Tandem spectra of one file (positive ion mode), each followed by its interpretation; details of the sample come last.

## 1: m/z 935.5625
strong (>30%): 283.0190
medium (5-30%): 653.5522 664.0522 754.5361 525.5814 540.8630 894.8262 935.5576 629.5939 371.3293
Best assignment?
Lipid PI 40:5 (C49H85O13P, [M+Na]+); chains and positions are not fixed. Confidence 0.98.
Peaks:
m/z 283.0190 C6H13NaO9P+
m/z 653.5522 C43H73O4+
m/z 935.5576 C49H85NaO13P+ precursor

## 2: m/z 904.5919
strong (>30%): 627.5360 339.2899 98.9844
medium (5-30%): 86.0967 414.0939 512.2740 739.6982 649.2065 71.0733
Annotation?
Best ion formula, uncertain: C47H87NO13P+. Confidence 0.51.
Peaks:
m/z 98.9844 H4O4P+
m/z 339.2899 C21H39O3+
m/z 414.0939 C17H21NO9P+
m/z 627.5360 C41H71O4+

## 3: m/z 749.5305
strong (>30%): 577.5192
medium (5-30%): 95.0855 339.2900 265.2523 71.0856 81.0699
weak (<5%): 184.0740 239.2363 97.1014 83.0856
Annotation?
Tentative: PG 34:1 (C40H77O10P, [M+H]+).
Peaks:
m/z 239.2363 C16H31O+
m/z 265.2523 C18H33O+
m/z 339.2900 C21H39O3+
m/z 577.5192 C37H69O4+

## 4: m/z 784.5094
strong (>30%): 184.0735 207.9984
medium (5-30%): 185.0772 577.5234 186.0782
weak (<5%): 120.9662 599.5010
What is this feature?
Composition C40H76NNaO10P+; not identified further. Class: Glycerophospholipids. Another ion of the same compound would help confirm this. Confidence 0.97.
Peaks:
m/z 207.9984 C3H8NNaO6P+

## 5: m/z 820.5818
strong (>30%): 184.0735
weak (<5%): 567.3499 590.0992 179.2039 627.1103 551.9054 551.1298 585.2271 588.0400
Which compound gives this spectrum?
Precursor ion composition C47H83NO8P+; no structure assigned.
Peaks:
m/z 184.0735 C5H15NO4P+

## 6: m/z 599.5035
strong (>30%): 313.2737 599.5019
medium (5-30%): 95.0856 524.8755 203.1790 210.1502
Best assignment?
Composition C37H68NaO4+; not identified further. Another ion of the same compound would help confirm this. Confidence 0.96.
Peaks:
m/z 95.0856 C7H11+
m/z 203.1790 C15H23+
m/z 313.2737 C19H37O3+
m/z 599.5019 C37H68NaO4+ precursor

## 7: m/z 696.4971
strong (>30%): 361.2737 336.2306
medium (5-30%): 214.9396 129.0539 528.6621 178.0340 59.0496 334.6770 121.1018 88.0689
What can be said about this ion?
Composition C39H71NO7P+; not identified further. Class: Glycerophospholipids. Confidence 0.94.
Peaks:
m/z 59.0496 C3H7O+
m/z 121.1018 C9H13+
m/z 129.0539 C6H9O3+
m/z 336.2306 C16H35NO4P+
m/z 361.2737 C23H37O3+

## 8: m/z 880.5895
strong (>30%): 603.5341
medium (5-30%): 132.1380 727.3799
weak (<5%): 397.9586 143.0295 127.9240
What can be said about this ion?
[M+NH4]+ of PI 36:2, C45H83O13P (rule-based lipid annotation).
Peaks:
m/z 132.1380 C7H18NO+
m/z 603.5341 C39H71O4+

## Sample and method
Sample origin: Homo sapiens
Acquired on: Thermo Q Exactive Orbitrap
Material: LNCaP AI cells
Extract: butanol-methanol (1:1)
Strain: LNCaP AI
Method: positive polarity, reversed-phase C18
This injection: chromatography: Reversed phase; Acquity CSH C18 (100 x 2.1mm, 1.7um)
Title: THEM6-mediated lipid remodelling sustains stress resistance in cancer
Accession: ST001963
